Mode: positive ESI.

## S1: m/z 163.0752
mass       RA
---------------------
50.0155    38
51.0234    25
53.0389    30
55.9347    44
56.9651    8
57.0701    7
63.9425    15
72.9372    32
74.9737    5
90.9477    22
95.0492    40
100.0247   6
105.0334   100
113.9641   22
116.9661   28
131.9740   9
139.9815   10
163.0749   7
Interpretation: Main product ions: 105.0334 C7H5O+, 95.0492 C6H7O+. Ion formula C10H11O2+; adduct and structure open. Possibly formed in the source. Estimated probability 0.94. RT 539 s.

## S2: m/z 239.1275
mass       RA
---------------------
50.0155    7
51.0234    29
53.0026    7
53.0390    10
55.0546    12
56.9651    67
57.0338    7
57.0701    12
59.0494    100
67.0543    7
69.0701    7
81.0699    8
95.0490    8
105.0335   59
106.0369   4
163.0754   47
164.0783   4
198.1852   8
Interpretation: Fragments: 163.0754 C10H11O2+, 105.0335 C7H5O+, 59.0494 C3H7O+. Ion C13H19O4+, likely [M+H]+ of C13H18O4; structure open. Estimated probability 0.98. RT 549 s.

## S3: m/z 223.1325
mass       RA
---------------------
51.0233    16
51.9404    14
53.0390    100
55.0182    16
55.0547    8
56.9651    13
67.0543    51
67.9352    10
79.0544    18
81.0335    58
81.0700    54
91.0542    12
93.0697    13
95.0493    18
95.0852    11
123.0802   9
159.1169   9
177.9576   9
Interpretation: Assigned ions: 81.0335 C5H5O+, 53.0390 C4H5+. Ion formula C13H19O3+; adduct and structure open. Estimated probability 0.99. RT 559 s.

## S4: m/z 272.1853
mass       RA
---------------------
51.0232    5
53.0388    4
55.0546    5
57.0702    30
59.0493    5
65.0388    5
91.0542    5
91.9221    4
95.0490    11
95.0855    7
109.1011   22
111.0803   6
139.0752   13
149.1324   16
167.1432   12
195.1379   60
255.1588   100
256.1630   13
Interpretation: Main product ions: 255.1588 C14H23O4+, 195.1379 C12H19O2+, 57.0702 C4H9+. Ion formula C14H26NO4+; adduct and structure open. Estimated probability 1.00. RT 588 s.

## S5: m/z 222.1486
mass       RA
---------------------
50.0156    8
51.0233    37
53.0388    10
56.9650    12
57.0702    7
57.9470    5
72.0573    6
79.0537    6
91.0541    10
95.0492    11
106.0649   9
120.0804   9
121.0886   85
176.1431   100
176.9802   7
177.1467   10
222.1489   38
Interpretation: Peaks explained: 176.1431 C12H18N+, 95.0492 C6H7O+, 53.0388 C4H5+, 51.0233 C4H3+. Ion formula C13H20NO2+; adduct and structure open. Estimated probability 1.00. RT 626 s.

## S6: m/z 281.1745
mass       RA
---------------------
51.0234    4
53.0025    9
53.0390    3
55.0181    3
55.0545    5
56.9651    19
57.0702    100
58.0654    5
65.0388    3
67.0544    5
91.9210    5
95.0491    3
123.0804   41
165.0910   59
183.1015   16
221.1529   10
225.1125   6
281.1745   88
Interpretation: Fragment formulas: 183.1015 C10H15O3+, 165.0910 C10H13O2+, 123.0804 C8H11O+, 57.0702 C4H9+. Ion formula C16H25O4+; adduct and structure open. Estimated probability 0.99. RT 643 s.

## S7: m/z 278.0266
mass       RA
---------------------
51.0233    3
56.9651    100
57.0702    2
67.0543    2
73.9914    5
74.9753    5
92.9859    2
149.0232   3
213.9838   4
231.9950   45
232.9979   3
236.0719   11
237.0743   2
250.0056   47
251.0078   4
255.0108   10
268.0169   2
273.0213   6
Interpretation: Unassigned. RT 649 s.

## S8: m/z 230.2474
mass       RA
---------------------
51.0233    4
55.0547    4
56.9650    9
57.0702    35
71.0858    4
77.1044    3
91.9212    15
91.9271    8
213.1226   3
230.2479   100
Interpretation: Peaks explained: 71.0858 C5H11+, 57.0702 C4H9+, 55.0547 C4H7+. Ion formula C14H32NO+; adduct and structure open. Estimated probability 0.94. RT 649 s.

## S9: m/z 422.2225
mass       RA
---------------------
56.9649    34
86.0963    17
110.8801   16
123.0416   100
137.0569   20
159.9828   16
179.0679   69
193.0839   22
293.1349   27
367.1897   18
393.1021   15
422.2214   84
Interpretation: Not annotated. RT 650 s.

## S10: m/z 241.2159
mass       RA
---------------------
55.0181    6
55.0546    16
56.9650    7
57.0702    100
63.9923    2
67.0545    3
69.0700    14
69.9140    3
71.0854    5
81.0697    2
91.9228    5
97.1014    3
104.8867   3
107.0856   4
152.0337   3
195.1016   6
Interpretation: Assigned ions: 69.0700 C5H9+, 57.0702 C4H9+, 55.0546 C4H7+. Ion formula C15H29O2+; adduct and structure open. Estimated probability 0.99. RT 660 s.

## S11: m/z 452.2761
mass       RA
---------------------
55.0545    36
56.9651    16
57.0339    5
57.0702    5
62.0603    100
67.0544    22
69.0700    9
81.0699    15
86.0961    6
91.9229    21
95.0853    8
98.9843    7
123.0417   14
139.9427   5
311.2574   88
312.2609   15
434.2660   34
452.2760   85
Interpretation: Fragment formulas: 434.2660 C21H41NO6P+, 311.2574 C19H35O3+, 62.0603 C2H8NO+, 55.0545 C4H7+. LPE 16:1, C21H42NO7P, [M+H]+; lysophosphatidylethanolamine by its class-specific fragments. RT 702 s.

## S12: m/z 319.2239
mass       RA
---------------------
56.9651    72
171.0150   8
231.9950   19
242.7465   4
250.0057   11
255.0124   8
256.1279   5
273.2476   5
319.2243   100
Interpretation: Not annotated. RT 740 s.

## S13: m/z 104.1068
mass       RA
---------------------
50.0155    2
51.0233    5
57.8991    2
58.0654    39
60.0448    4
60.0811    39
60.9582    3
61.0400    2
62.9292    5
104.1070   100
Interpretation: Assigned ions: 60.0811 C3H10N+, 58.0654 C3H8N+. C5H14NO, seen as [M]+; assigned to Choline, C[N+](C)(C)CCO. Class: Organonitrogen compounds. Estimated probability 0.94. RT 779 s.
Candidates for C5H14NO [M]+, with the chance of each: 0.94 Choline, C[N+](C)(C)CCO | 0.06 none of these

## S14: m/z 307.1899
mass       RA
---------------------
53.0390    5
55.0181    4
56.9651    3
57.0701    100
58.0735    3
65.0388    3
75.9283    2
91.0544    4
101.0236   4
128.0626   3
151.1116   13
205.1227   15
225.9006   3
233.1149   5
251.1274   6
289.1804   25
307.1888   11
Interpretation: Main product ions: 289.1804 C18H25O3+, 205.1227 C13H17O2+, 151.1116 C10H15O+, 57.0701 C4H9+. Ion formula C18H27O4+; adduct and structure open. Estimated probability 0.99. RT 793 s.

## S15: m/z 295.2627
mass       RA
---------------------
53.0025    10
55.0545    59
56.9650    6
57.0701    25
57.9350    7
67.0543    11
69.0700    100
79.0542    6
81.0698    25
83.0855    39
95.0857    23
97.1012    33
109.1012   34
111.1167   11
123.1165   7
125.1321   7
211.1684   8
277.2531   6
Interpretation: Ion formula C19H35O2+; adduct and structure open. Estimated probability 1.00. RT 797 s.

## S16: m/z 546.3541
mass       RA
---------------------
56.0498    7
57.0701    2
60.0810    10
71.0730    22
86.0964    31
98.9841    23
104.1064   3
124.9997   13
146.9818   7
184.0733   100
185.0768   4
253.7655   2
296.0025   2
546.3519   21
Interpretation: Ion formula C26H54NNaO7P+; adduct and structure open. This ion alone may not settle the call. Estimated probability 0.91. RT 802 s.

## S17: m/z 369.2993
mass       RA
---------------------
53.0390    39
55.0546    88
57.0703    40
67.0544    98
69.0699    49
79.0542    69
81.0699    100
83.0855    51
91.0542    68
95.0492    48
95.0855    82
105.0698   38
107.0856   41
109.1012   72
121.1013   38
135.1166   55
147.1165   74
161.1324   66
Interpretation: Fragment formulas: 147.1165 C11H15+, 109.1012 C8H13+, 95.0855 C7H11+, 81.0699 C6H9+, 67.0544 C5H7+, 55.0546 C4H7+. Ion formula C22H41O4+; adduct and structure open. Estimated probability 0.95. RT 811 s.

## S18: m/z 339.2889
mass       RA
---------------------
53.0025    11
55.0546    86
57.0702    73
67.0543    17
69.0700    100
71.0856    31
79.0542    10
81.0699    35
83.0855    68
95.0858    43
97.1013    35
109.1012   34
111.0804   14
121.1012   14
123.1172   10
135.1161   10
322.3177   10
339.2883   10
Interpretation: Peaks explained: 69.0700 C5H9+, 55.0546 C4H7+. Ion formula C21H39O3+; adduct and structure open. Estimated probability 1.00. RT 834 s.

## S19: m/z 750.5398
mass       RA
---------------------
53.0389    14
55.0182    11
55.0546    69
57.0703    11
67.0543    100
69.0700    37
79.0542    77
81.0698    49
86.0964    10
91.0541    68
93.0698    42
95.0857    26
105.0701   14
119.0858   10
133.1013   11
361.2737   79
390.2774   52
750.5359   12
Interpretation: Main product ions: 361.2737 C23H37O3+, 67.0543 C5H7+. Ion formula C43H77NO7P+; adduct and structure open. Estimated probability 0.96. RT 861 s.

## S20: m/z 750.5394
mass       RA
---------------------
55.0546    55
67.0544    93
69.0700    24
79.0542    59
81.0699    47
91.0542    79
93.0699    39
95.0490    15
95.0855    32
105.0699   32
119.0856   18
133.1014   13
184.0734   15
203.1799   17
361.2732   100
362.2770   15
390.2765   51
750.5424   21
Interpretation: Assigned ions: 390.2765 C20H41NO4P+, 361.2732 C23H37O3+, 91.0542 C7H7+, 79.0542 C6H7+, 67.0544 C5H7+, 55.0546 C4H7+. Ion formula C43H77NO7P+; adduct and structure open. Class: Glycerophospholipids. Estimated probability 0.96. RT 884 s.

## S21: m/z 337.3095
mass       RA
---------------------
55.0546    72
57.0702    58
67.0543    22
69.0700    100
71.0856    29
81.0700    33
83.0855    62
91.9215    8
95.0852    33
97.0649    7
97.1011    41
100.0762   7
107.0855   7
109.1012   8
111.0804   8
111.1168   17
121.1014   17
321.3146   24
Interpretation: Peaks explained: 69.0700 C5H9+, 55.0546 C4H7+. Ion formula C22H41O2+; adduct and structure open. Estimated probability 1.00. RT 884 s.

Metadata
Species: Homo sapiens
MS platform: Q Exactive
This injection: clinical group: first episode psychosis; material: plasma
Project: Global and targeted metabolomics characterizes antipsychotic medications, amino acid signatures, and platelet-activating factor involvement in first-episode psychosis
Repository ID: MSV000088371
